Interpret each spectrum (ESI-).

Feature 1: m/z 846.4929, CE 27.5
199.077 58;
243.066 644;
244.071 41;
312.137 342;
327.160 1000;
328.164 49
Unknown.

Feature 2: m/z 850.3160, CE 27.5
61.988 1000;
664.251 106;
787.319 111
Unassigned.

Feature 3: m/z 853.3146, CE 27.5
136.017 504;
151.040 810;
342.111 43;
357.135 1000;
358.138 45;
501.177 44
Unassigned.

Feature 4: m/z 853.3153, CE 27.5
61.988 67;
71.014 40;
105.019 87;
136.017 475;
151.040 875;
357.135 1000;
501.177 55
No confident match or formula.

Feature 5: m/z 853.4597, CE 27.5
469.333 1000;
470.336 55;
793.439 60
Likely formula C42H66O14 ([M+CH3COO]-, ion C44H69O16-). Class: Prenol lipids. Confidence 0.97.
Fragment ions: 793.439: C42H65O14- loss of C2H4O2; 469.333: C30H45O4-

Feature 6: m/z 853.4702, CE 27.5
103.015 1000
Unassigned.

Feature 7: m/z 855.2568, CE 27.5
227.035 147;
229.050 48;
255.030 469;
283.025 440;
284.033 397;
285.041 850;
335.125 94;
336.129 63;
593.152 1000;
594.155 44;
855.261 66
Likely formula C38H48O22 ([M-H]-, ion C38H47O22-). Class: Flavonoids. Confidence 0.92.
Fragment ions: 855.261: C38H47O22- (precursor); 593.152: C27H29O15-; 285.041: C15H9O6-; 284.033: C15H8O6-•; 229.050: C13H9O4-; 227.035: C13H7O4-

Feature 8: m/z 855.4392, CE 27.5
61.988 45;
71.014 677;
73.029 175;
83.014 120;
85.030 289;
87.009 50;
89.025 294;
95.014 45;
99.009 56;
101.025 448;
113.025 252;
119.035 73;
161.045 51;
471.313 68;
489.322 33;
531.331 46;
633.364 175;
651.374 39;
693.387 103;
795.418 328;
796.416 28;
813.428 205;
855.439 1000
The ion is C43H67O17-. Confidence 0.98.
Fragment ions: 855.439: C43H67O17- (precursor); 813.428: C41H65O16- loss of C2H2O; 795.418: C41H63O15- loss of C2H4O2; 693.387: C37H57O12-; 651.374: C35H55O11-; 633.364: C35H53O10-; 531.331: C31H47O7-; 489.322: C29H45O6-; 471.313: C29H43O5-; 161.045: C6H9O5-; 119.035: C4H7O4-; 113.025: C5H5O3-; 101.025: C4H5O3-; 99.009: C4H3O3-; 95.014: C5H3O2-; 89.025: C3H5O3-; 87.009: C3H3O3-; 85.030: C4H5O2-; 83.014: C4H3O2-; 73.029: C3H5O2-; 71.014: C3H3O2-

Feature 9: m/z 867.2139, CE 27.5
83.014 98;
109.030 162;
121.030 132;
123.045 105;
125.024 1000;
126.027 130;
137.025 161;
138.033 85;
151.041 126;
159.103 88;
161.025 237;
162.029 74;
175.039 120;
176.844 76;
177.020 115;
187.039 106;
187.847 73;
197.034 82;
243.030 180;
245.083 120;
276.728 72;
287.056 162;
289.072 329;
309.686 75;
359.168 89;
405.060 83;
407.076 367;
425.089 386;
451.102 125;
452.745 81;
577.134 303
The ion is C45H39O18-. Class: Flavonoids. Confidence 0.98.
Fragment ions: 577.134: C30H25O12-; 425.089: C22H17O9-; 407.076: C22H15O8-; 289.072: C15H13O6-; 287.056: C15H11O6-; 245.083: C14H13O4-; 243.030: C13H7O5-; 187.039: C11H7O3-; 177.020: C9H5O4-; 175.039: C10H7O3-; 161.025: C9H5O3-; 159.103: C8H15O3-; 151.041: C8H7O3-; 137.025: C7H5O3-; 125.024: C6H5O3-; 123.045: C7H7O2-; 121.030: C7H5O2-; 109.030: C6H5O2-; 83.014: C4H3O2-

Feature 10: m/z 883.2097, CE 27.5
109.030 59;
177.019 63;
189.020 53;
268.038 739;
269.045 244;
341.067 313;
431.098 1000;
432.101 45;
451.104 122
Unassigned.

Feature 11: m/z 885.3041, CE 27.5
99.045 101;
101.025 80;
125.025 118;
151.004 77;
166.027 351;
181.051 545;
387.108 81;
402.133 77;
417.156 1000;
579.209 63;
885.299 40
Likely formula C40H54O22 ([M-H]-, ion C40H53O22-). Class: Lignan glycosides. Confidence 0.94.
Fragment ions: 885.299: C40H53O22- (precursor); 579.209: C28H35O13-; 417.156: C22H25O8-; 387.108: C20H19O8-; 181.051: C9H9O4-; 166.027: C8H6O4-•; 125.025: C6H5O3-; 101.025: C4H5O3-; 99.045: C5H7O2-

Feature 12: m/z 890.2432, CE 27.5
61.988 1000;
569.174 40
No annotation.

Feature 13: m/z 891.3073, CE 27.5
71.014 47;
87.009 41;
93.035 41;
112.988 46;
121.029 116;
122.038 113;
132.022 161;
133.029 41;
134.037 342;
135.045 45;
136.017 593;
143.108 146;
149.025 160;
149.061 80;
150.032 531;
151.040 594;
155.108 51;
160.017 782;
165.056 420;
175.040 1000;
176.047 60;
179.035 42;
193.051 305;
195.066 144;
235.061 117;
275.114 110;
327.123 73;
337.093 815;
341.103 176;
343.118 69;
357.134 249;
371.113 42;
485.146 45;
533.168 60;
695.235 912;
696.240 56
Likely formula C46H52O18 ([M-H]-, ion C46H51O18-). Class: Lignan glycosides. Confidence 0.98.
Fragment ions: 695.235: C36H39O14-; 533.168: C26H29O12-; 485.146: C25H25O10-; 371.113: C20H19O7-; 357.134: C20H21O6-; 343.118: C19H19O6-; 341.103: C19H17O6-; 337.093: C16H17O8-; 327.123: C19H19O5-; 275.114: C12H19O7-; 235.061: C12H11O5-; 195.066: C10H11O4-; 193.051: C10H9O4-; 179.035: C9H7O4-; 175.040: C10H7O3-; 165.056: C9H9O3-; 155.108: C9H15O2-; 151.040: C8H7O3-; 150.032: C8H6O3-•; 149.061: C9H9O2-; 149.025: C8H5O3-; 143.108: C8H15O2-; 136.017: C7H4O3-•; 135.045: C8H7O2-; 134.037: C8H6O2-•; 133.029: C8H5O2-; 122.038: C7H6O2-•; 121.029: C7H5O2-; 112.988: C4HO4-; 93.035: C6H5O-; 87.009: C3H3O3-; 71.014: C3H3O2-

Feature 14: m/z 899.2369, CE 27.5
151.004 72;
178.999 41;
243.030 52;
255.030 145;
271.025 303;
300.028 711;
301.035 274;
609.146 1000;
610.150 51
Unknown.

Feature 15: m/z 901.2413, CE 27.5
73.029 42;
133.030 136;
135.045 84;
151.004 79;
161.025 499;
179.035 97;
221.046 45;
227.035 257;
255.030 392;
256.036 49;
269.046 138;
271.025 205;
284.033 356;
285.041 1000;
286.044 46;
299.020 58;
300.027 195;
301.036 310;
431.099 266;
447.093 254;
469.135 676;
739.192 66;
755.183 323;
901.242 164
The ion is C42H45O22-. Class: Flavonoids. Confidence 1.00.
Fragment ions: 901.242: C42H45O22- (precursor); 755.183: C36H35O18-; 739.192: C36H35O17-; 469.135: C21H25O12-; 447.093: C21H19O11-; 431.099: C21H19O10-; 301.036: C15H9O7-; 300.027: C15H8O7-•; 285.041: C15H9O6-; 284.033: C15H8O6-•; 269.046: C15H9O5-; 227.035: C13H7O4-; 221.046: C11H9O5-; 179.035: C9H7O4-; 161.025: C9H5O3-; 135.045: C8H7O2-; 133.030: C8H5O2-; 73.029: C3H5O2-

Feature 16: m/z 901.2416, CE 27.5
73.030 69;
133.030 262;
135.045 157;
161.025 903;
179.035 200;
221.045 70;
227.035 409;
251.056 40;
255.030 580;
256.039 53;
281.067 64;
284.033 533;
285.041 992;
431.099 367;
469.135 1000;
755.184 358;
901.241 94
The ion is C42H45O22-. Class: Flavonoids. Confidence 1.00.
Fragment ions: 901.241: C42H45O22- (precursor); 755.184: C36H35O18-; 469.135: C21H25O12-; 431.099: C21H19O10-; 285.041: C15H9O6-; 284.033: C15H8O6-•; 281.067: C13H13O7-; 251.056: C12H11O6-; 227.035: C13H7O4-; 221.045: C11H9O5-; 179.035: C9H7O4-; 161.025: C9H5O3-; 135.045: C8H7O2-; 133.030: C8H5O2-; 73.030: C3H5O2-

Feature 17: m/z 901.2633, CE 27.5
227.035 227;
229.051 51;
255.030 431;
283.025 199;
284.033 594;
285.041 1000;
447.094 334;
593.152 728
Likely formula C39H50O24 ([M-H]-, ion C39H49O24-). Class: Flavonoids. Confidence 0.99.
Fragment ions: 593.152: C27H29O15-; 447.094: C21H19O11-; 285.041: C15H9O6-; 284.033: C15H8O6-•; 229.051: C13H9O4-; 227.035: C13H7O4-
Chance of each structure for C39H50O24 [M-H]-: CC1OC(OCC2OC(Oc3c(-c4ccc(O)cc4)oc4cc(OC5OC(CO)C(O)C(O)C5OC5OC(C)C(O)C(O)C5O)cc(O)c4c3=O)C(O)C(O)C2O)C(O)C(O)C1O, p=11%; CC1OC(OCC2OC(Oc3cc(O)c4c(=O)c(OC5OC(COC6OC(C)C(O)C(O)C6O)C(O)C(O)C5O)c(-c5ccc(O)cc5)oc4c3)C(O)C(O)C2O)C(O)C(O)C1O, p=5%; something else, p=84%

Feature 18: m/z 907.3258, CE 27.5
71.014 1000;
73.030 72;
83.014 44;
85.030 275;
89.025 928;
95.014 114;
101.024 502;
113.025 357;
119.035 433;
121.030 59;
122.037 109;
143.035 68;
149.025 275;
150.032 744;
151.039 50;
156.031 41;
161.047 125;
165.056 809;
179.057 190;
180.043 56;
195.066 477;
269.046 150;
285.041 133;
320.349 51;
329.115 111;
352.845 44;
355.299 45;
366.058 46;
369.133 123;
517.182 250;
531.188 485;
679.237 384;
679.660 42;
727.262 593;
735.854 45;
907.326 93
Likely formula C43H56O21 ([M-H]-, ion C43H55O21-). Confidence 0.98.
Fragment ions: 907.326: C43H55O21- (precursor); 727.262: C37H43O15-; 679.237: C36H39O13-; 531.188: C27H31O11-; 355.299: C25H39O-; 285.041: C15H9O6-; 269.046: C15H9O5-; 195.066: C10H11O4-; 179.057: C6H11O6-; 165.056: C9H9O3-; 161.047: C6H9O5-; 150.032: C8H6O3-•; 149.025: C8H5O3-; 143.035: C6H7O4-; 122.037: C7H6O2-•; 121.030: C7H5O2-; 119.035: C4H7O4-; 113.025: C5H5O3-; 101.024: C4H5O3-; 95.014: C5H3O2-; 89.025: C3H5O3-; 85.030: C4H5O2-; 83.014: C4H3O2-; 73.030: C3H5O2-; 71.014: C3H3O2-

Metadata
Study organism: Clematis chinensis
Mass spectrometer: Q Exactive
Data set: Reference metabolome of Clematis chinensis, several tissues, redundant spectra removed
